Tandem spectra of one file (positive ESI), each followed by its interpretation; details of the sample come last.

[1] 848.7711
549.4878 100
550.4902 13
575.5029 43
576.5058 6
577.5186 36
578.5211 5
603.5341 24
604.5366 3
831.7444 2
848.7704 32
Level 3: TG 50:2 | C53H98O6 | [M+NH4]+. Only the total of carbons and double bonds is known. Observed at 103.6 min.
Assigned peaks: 549.4878 C35H65O4+; 575.5029 C37H67O4+; 577.5186 C37H69O4+; 603.5341 C39H71O4+; 848.7704 precursor

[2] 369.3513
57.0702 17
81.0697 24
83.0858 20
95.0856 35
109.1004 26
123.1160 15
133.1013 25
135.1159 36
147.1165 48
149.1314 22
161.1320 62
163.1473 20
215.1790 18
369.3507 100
Composition C27H45+; not identified further. Class: Steroids and steroid derivatives. (p = 1.00). Observed at 103.5 min.
Assigned peaks: 57.0702 C4H9+; 81.0697 C6H9+; 83.0858 C6H11+; 95.0856 C7H11+; 109.1004 C8H13+; 123.1160 C9H15+; 133.1013 C10H13+; 135.1159 C10H15+; 147.1165 C11H15+; 149.1314 C11H17+; 161.1320 C12H17+; 163.1473 C12H19+; 215.1790 C16H23+; 369.3507 precursor

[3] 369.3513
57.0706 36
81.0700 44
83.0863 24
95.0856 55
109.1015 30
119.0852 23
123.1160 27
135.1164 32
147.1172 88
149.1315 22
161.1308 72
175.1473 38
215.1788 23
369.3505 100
Composition C27H45+; not identified further. Class: Steroids and steroid derivatives. (p = 1.00). Observed at 107.4 min.
Assigned peaks: 57.0706 C4H9+; 81.0700 C6H9+; 83.0863 C6H11+; 95.0856 C7H11+; 109.1015 C8H13+; 119.0852 C9H11+; 123.1160 C9H15+; 135.1164 C10H15+; 147.1172 C11H15+; 149.1315 C11H17+; 175.1473 C13H19+; 215.1788 C16H23+; 369.3505 precursor
Chance of each structure: Cholestan-3-One, CC(C)CCCC(C)C1CCC2C3CCC4CC(=O)CCC4(C)C3CCC12C as [M+H-H2O]+ (18%); 5-beta-cholestan-3-beta,6-beta-diol, CC(C)CCCC(C)C1CCC2C3CC(O)C4CC(O)CCC4(C)C3CCC12C as [M+H-2H2O]+ (7%); 5beta-cholestane-3alpha,7alpha-diol, CC(C)CCCC(C)C1CCC2C3C(O)CC4CC(O)CCC4(C)C3CCC12C as [M+H-2H2O]+ (6%); 5alpha-Hydroxycholesterol, CC(C)CCCC(C)C1CCC2C3CCC4(O)CC(O)CCC4(C)C3CCC12C as [M+H-2H2O]+ (6%); CC(C)CCCC(C)C1CCC2C3CCC4CC(O)CC(O)C4(C)C3CCC12C as [M+H-2H2O]+ (5%); not listed (58%)

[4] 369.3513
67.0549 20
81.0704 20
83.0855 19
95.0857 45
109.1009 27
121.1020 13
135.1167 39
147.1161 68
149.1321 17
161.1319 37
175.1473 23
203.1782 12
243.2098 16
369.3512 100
Composition C27H45+; not identified further. Class: Steroids and steroid derivatives. (p = 1.00). Observed at 107.9 min.
Assigned peaks: 67.0549 C5H7+; 81.0704 C6H9+; 83.0855 C6H11+; 95.0857 C7H11+; 109.1009 C8H13+; 135.1167 C10H15+; 147.1161 C11H15+; 149.1321 C11H17+; 161.1319 C12H17+; 175.1473 C13H19+; 203.1782 C15H23+; 243.2098 C18H27+; 369.3512 precursor

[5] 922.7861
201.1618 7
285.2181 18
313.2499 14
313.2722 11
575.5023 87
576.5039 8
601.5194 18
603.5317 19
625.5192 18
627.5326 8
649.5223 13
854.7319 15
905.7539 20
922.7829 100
Lipid: TG 56:7 (C59H100O6, [M+NH4]+). Sum composition; the individual chains are not resolved. Observed at 103.3 min.
Assigned peaks: 313.2722 C19H37O3+; 575.5023 C37H67O4+; 601.5194 C39H69O4+; 603.5317 C39H71O4+; 625.5192 C41H69O4+; 627.5326 C41H71O4+; 854.7319 C55H98O6+•; 905.7539 C59H101O6+ (NH3 lost); 922.7829 precursor

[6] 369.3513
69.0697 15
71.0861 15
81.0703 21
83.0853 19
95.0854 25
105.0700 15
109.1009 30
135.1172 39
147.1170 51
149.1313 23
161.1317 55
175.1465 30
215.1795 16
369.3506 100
Composition C27H45+; not identified further. Class: Steroids and steroid derivatives. (p = 1.00). Observed at 107.3 min.
Assigned peaks: 69.0697 C5H9+; 71.0861 C5H11+; 81.0703 C6H9+; 83.0853 C6H11+; 95.0854 C7H11+; 105.0700 C8H9+; 109.1009 C8H13+; 135.1172 C10H15+; 147.1170 C11H15+; 149.1313 C11H17+; 161.1317 C12H17+; 215.1795 C16H23+; 369.3506 precursor

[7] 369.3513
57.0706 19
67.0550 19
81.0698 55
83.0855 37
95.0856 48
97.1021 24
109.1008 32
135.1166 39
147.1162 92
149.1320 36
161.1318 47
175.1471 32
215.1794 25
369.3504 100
Composition C27H45+; not identified further. Class: Steroids and steroid derivatives. (p = 1.00). Observed at 106.2 min.
Assigned peaks: 57.0706 C4H9+; 67.0550 C5H7+; 81.0698 C6H9+; 83.0855 C6H11+; 95.0856 C7H11+; 109.1008 C8H13+; 135.1166 C10H15+; 147.1162 C11H15+; 149.1320 C11H17+; 161.1318 C12H17+; 175.1471 C13H19+; 215.1794 C16H23+; 369.3504 precursor

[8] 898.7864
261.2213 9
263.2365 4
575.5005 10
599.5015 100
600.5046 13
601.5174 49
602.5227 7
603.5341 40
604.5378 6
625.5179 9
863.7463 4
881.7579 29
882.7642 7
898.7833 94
Level 3: TG 54:5 | C57H100O6 | [M+NH4]+. Observed at 103.4 min.
Assigned peaks: 261.2213 C18H29O+; 575.5005 C37H67O4+; 599.5015 C39H67O4+; 601.5174 C39H69O4+; 603.5341 C39H71O4+; 625.5179 C41H69O4+; 881.7579 C57H101O6+ (NH3 lost); 898.7833 precursor

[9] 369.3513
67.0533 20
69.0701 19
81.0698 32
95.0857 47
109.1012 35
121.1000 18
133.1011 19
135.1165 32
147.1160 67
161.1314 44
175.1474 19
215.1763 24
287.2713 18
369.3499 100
Composition C27H45+; not identified further. Class: Steroids and steroid derivatives. (p = 1.00). Observed at 104.8 min.
Assigned peaks: 67.0533 C5H7+; 69.0701 C5H9+; 81.0698 C6H9+; 95.0857 C7H11+; 109.1012 C8H13+; 121.1000 C9H13+; 133.1011 C10H13+; 135.1165 C10H15+; 147.1160 C11H15+; 161.1314 C12H17+; 175.1474 C13H19+; 369.3499 precursor

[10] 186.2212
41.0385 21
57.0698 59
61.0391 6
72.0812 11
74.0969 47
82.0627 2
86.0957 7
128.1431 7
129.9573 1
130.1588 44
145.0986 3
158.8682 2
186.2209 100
[M+H]+, C12H27N, CCCCN(CCCC)CCCC, Tributylamine [level 2] A positional isomer or stereoisomer could give the same spectrum. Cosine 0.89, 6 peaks. Observed at 103.9 min.
Assigned peaks: 57.0698 C4H9+ (*CCCC); 72.0812 C4H10N+; 74.0969 C4H12N+; 86.0957 C5H12N+; 128.1431 C8H18N+ (*N(CCCC)CCCC); 130.1588 C8H20N+ (*N(CCCC)CCCC); 186.2209 precursor

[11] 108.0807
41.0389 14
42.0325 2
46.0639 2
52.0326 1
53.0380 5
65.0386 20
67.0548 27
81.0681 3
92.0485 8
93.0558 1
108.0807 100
C7H9N, [M+H]+: 2,6-Dimethylpyridine or an isomer (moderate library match). Cc1cccc(C)n1. (Organoheterocyclic compounds > Pyridines and derivatives). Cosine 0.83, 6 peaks. Observed at 103.4 min.
Assigned peaks: 41.0389 C3H5+ (C4H5N lost); 65.0386 C5H5+ (C2H5N lost); 67.0548 C5H7+ (C2H3N lost); 92.0485 C6H6N+ (CH4 lost); 108.0807 precursor

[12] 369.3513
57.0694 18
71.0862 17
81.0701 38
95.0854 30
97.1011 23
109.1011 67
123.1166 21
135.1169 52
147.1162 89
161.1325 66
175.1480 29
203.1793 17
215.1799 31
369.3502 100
Composition C27H45+; not identified further. Class: Steroids and steroid derivatives. (p = 1.00). Observed at 104.9 min.
Assigned peaks: 57.0694 C4H9+; 71.0862 C5H11+; 81.0701 C6H9+; 95.0854 C7H11+; 97.1011 C7H13+; 109.1011 C8H13+; 123.1166 C9H15+; 135.1169 C10H15+; 147.1162 C11H15+; 161.1325 C12H17+; 175.1480 C13H19+; 203.1793 C15H23+; 215.1799 C16H23+; 369.3502 precursor

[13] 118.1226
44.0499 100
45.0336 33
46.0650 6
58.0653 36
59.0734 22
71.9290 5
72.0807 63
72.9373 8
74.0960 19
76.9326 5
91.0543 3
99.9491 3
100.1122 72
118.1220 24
Neutral formula C6H15NO ([M+H]+); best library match N,N-Diethylethanolamine, SMILES C(C)N(CC)CCO. (Organonitrogen compounds). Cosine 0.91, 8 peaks. Observed at 103.8 min.
Assigned peaks: 44.0499 C2H6N+ (C4H10O lost); 45.0336 C2H5O+ (C4H11N lost); 46.0650 C2H8N+ (C4H8O lost); 58.0653 C3H8N+ (C3H8O lost); 72.0807 C4H10N+ (C2H6O lost); 74.0960 C4H12N+ (C2H4O lost); 100.1122 C6H14N+ (H2O lost); 118.1220 precursor

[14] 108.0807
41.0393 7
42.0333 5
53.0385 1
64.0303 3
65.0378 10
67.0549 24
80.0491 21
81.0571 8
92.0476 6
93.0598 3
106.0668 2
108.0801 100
Composition C7H10N+; not identified further. Class: Pyridines and derivatives. (p = 1.00). Observed at 103.6 min.
Assigned peaks: 41.0393 C3H5+ (C4H5N lost); 42.0333 C2H4N+ (C5H6 lost); 64.0303 C5H4+•; 65.0378 C5H5+ (C2H5N lost); 67.0549 C5H7+ (C2H3N lost); 80.0491 C5H6N+ (C2H4 lost); 108.0801 precursor

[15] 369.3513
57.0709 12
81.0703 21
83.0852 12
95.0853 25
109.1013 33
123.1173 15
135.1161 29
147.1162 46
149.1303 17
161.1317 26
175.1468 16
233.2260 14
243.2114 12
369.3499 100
Composition C27H45+; not identified further. Class: Steroids and steroid derivatives. (p = 1.00). Observed at 109.1 min.
Assigned peaks: 81.0703 C6H9+; 83.0852 C6H11+; 95.0853 C7H11+; 109.1013 C8H13+; 123.1173 C9H15+; 135.1161 C10H15+; 147.1162 C11H15+; 161.1317 C12H17+; 175.1468 C13H19+; 233.2260 C17H29+; 243.2114 C18H27+; 369.3499 precursor

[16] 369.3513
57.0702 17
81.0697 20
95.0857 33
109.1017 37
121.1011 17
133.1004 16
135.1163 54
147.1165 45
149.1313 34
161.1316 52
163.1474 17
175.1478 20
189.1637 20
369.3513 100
Composition C27H45+; not identified further. Class: Steroids and steroid derivatives. (p = 1.00). Observed at 109.6 min.
Assigned peaks: 57.0702 C4H9+; 81.0697 C6H9+; 95.0857 C7H11+; 109.1017 C8H13+; 121.1011 C9H13+; 133.1004 C10H13+; 135.1163 C10H15+; 147.1165 C11H15+; 149.1313 C11H17+; 161.1316 C12H17+; 163.1474 C12H19+; 175.1478 C13H19+; 189.1637 C14H21+; 369.3513 precursor

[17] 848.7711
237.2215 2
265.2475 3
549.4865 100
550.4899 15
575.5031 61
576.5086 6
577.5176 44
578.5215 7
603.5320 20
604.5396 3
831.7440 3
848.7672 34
triacylglycerol; TG 50:2; C53H98O6; [M+NH4]+. Observed at 104.2 min.
Assigned peaks: 549.4865 C35H65O4+; 575.5031 C37H67O4+; 577.5176 C37H69O4+; 603.5320 C39H71O4+; 848.7672 precursor

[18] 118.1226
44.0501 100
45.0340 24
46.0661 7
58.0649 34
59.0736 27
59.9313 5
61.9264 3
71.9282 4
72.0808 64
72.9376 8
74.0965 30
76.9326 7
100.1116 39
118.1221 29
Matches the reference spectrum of N,N-Diethylethanolamine. Formula C6H15NO, ion [M+H]+, structure CCN(CC)CCO. (Organonitrogen compounds). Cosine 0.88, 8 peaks. Observed at 103.9 min.
Assigned peaks: 44.0501 C2H6N+ (C4H10O lost); 45.0340 C2H5O+ (C4H11N lost); 58.0649 C3H8N+ (C3H8O lost); 72.0808 C4H10N+ (C2H6O lost); 74.0965 C4H12N+ (C2H4O lost); 100.1116 C6H14N+ (H2O lost); 118.1221 precursor

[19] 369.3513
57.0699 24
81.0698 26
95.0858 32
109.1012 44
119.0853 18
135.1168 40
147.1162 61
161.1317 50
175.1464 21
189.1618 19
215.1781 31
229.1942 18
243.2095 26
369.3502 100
Composition C27H45+; not identified further. Class: Steroids and steroid derivatives. (p = 1.00). Observed at 108.5 min.
Assigned peaks: 57.0699 C4H9+; 81.0698 C6H9+; 95.0858 C7H11+; 109.1012 C8H13+; 119.0853 C9H11+; 135.1168 C10H15+; 147.1162 C11H15+; 161.1317 C12H17+; 215.1781 C16H23+; 229.1942 C17H25+; 243.2095 C18H27+; 369.3502 precursor

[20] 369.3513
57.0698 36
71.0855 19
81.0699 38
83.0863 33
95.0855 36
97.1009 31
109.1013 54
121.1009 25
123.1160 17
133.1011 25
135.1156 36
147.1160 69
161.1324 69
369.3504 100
Composition C27H45+; not identified further. Class: Steroids and steroid derivatives. (p = 1.00). Observed at 108.5 min.
Assigned peaks: 57.0698 C4H9+; 71.0855 C5H11+; 81.0699 C6H9+; 83.0863 C6H11+; 95.0855 C7H11+; 97.1009 C7H13+; 109.1013 C8H13+; 121.1009 C9H13+; 123.1160 C9H15+; 133.1011 C10H13+; 135.1156 C10H15+; 147.1160 C11H15+; 161.1324 C12H17+; 369.3504 precursor

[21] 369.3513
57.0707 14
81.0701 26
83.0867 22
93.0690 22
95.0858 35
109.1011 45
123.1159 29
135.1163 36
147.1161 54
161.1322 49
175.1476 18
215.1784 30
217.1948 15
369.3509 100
Composition C27H45+; not identified further. Class: Steroids and steroid derivatives. (p = 1.00). Observed at 106.8 min.
Assigned peaks: 57.0707 C4H9+; 81.0701 C6H9+; 93.0690 C7H9+; 95.0858 C7H11+; 109.1011 C8H13+; 123.1159 C9H15+; 135.1163 C10H15+; 147.1161 C11H15+; 161.1322 C12H17+; 175.1476 C13H19+; 215.1784 C16H23+; 217.1948 C16H25+; 369.3509 precursor

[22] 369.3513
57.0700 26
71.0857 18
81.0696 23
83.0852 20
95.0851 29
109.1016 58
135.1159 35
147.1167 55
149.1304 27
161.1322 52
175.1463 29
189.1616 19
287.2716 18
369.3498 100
Composition C27H45+; not identified further. Class: Steroids and steroid derivatives. (p = 1.00). Observed at 106.8 min.
Assigned peaks: 57.0700 C4H9+; 71.0857 C5H11+; 81.0696 C6H9+; 83.0852 C6H11+; 95.0851 C7H11+; 109.1016 C8H13+; 135.1159 C10H15+; 147.1167 C11H15+; 161.1322 C12H17+; 287.2716 C21H35+ (C6H10 lost); 369.3498 precursor

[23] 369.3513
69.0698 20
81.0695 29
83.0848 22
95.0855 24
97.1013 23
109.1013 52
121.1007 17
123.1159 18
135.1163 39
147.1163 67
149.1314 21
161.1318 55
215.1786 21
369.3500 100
Composition C27H45+; not identified further. Class: Steroids and steroid derivatives. (p = 1.00). Observed at 103.5 min.
Assigned peaks: 69.0698 C5H9+; 81.0695 C6H9+; 83.0848 C6H11+; 95.0855 C7H11+; 97.1013 C7H13+; 109.1013 C8H13+; 121.1007 C9H13+; 123.1159 C9H15+; 135.1163 C10H15+; 147.1163 C11H15+; 149.1314 C11H17+; 161.1318 C12H17+; 215.1786 C16H23+; 369.3500 precursor

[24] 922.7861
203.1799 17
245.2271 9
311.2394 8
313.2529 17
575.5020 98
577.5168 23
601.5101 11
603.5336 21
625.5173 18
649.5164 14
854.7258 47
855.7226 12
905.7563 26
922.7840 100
Lipid: TG 56:7 (C59H100O6, [M+NH4]+). Only the total of carbons and double bonds is known. Observed at 103.9 min.
Assigned peaks: 203.1799 C15H23+; 313.2529 C22H33O+; 575.5020 C37H67O4+; 577.5168 C37H69O4+; 603.5336 C39H71O4+; 625.5173 C41H69O4+; 649.5164 C43H69O4+; 855.7226 C58H95O4+ (CH9NO2 lost); 905.7563 C59H101O6+ (NH3 lost); 922.7840 precursor

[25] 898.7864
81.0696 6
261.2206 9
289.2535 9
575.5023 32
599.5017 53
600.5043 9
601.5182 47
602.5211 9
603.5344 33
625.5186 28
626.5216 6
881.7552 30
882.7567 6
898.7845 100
Level 3: TG 54:5 | C57H100O6 | [M+NH4]+. Observed at 104.0 min.
Assigned peaks: 81.0696 C6H9+; 261.2206 C18H29O+; 575.5023 C37H67O4+; 599.5017 C39H67O4+; 601.5182 C39H69O4+; 603.5344 C39H71O4+; 625.5186 C41H69O4+; 881.7552 C57H101O6+ (NH3 lost); 898.7845 precursor

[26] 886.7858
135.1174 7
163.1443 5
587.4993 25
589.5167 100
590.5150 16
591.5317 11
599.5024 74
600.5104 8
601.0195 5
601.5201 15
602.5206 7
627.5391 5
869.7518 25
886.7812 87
[M+NH4]+ of TG 53:4, C56H100O6 (rule-based lipid annotation). Only the total of carbons and double bonds is known. Observed at 103.8 min.
Assigned peaks: 135.1174 C10H15+; 587.4993 C38H67O4+; 589.5167 C38H69O4+; 590.5150 C37H68NO4+; 591.5317 C38H71O4+; 599.5024 C39H67O4+; 601.5201 C39H69O4+; 886.7812 precursor

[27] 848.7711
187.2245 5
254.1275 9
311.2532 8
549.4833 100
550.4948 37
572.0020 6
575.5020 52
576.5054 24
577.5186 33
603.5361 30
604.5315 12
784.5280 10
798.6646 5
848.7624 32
triacylglycerol; TG 50:2; C53H98O6; [M+NH4]+. Observed at 104.2 min.
Assigned peaks: 575.5020 C37H67O4+; 577.5186 C37H69O4+; 603.5361 C39H71O4+; 604.5315 C38H70NO4+; 848.7624 precursor

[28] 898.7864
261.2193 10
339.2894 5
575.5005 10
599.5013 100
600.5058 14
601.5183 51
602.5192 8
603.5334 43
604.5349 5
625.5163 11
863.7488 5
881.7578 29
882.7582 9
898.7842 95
[M+NH4]+ of TG 54:5, C57H100O6 (rule-based lipid annotation). Observed at 103.4 min.
Assigned peaks: 339.2894 C21H39O3+; 575.5005 C37H67O4+; 599.5013 C39H67O4+; 601.5183 C39H69O4+; 603.5334 C39H71O4+; 625.5163 C41H69O4+; 863.7488 C57H99O5+ (H2O + NH3 lost); 881.7578 C57H101O6+ (NH3 lost); 898.7842 precursor

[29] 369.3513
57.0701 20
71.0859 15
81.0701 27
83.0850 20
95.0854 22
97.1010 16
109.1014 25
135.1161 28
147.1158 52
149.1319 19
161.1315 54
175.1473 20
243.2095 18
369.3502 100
Composition C27H45+; not identified further. Class: Steroids and steroid derivatives. (p = 1.00). Observed at 104.0 min.
Assigned peaks: 57.0701 C4H9+; 71.0859 C5H11+; 81.0701 C6H9+; 83.0850 C6H11+; 95.0854 C7H11+; 97.1010 C7H13+; 109.1014 C8H13+; 135.1161 C10H15+; 147.1158 C11H15+; 149.1319 C11H17+; 161.1315 C12H17+; 175.1473 C13H19+; 243.2095 C18H27+; 369.3502 precursor

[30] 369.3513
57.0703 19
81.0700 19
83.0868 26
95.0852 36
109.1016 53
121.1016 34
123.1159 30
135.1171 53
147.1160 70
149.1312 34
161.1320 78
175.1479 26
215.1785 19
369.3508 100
Composition C27H45+; not identified further. Class: Steroids and steroid derivatives. (p = 1.00). Observed at 105.6 min.
Assigned peaks: 57.0703 C4H9+; 81.0700 C6H9+; 95.0852 C7H11+; 109.1016 C8H13+; 121.1016 C9H13+; 123.1159 C9H15+; 135.1171 C10H15+; 147.1160 C11H15+; 149.1312 C11H17+; 161.1320 C12H17+; 175.1479 C13H19+; 215.1785 C16H23+; 369.3508 precursor

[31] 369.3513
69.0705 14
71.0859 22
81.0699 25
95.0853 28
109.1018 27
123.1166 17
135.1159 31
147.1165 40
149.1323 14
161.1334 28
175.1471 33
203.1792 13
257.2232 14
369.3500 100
Composition C27H45+; not identified further. Class: Steroids and steroid derivatives. (p = 1.00). Observed at 108.0 min.
Assigned peaks: 69.0705 C5H9+; 71.0859 C5H11+; 81.0699 C6H9+; 95.0853 C7H11+; 109.1018 C8H13+; 123.1166 C9H15+; 135.1159 C10H15+; 147.1165 C11H15+; 149.1323 C11H17+; 175.1471 C13H19+; 203.1792 C15H23+; 369.3500 precursor

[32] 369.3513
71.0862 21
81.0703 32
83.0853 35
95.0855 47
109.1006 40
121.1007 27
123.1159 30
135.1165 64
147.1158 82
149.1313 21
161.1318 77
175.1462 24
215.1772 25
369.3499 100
Composition C27H45+; not identified further. Class: Steroids and steroid derivatives. (p = 1.00). Observed at 109.1 min.
Assigned peaks: 71.0862 C5H11+; 81.0703 C6H9+; 83.0853 C6H11+; 95.0855 C7H11+; 109.1006 C8H13+; 121.1007 C9H13+; 123.1159 C9H15+; 135.1165 C10H15+; 147.1158 C11H15+; 149.1313 C11H17+; 161.1318 C12H17+; 369.3499 precursor

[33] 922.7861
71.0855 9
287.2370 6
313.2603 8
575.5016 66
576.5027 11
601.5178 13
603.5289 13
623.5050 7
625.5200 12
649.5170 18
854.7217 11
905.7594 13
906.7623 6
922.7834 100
triacylglycerol; TG 56:7; C59H100O6; [M+NH4]+. Observed at 103.3 min.
Assigned peaks: 71.0855 C5H11+; 287.2370 C20H31O+; 575.5016 C37H67O4+; 601.5178 C39H69O4+; 623.5050 C41H67O4+; 625.5200 C41H69O4+; 649.5170 C43H69O4+; 854.7217 C54H96NO6+ (C5H8 lost); 905.7594 C59H101O6+ (NH3 lost); 922.7834 precursor

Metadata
Organism or sample type: Homo sapiens
MS platform: 6545 Q-TOF LC/MS
Study: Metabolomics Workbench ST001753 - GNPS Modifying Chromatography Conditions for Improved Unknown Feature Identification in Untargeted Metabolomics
Tags: GNPS
Accession: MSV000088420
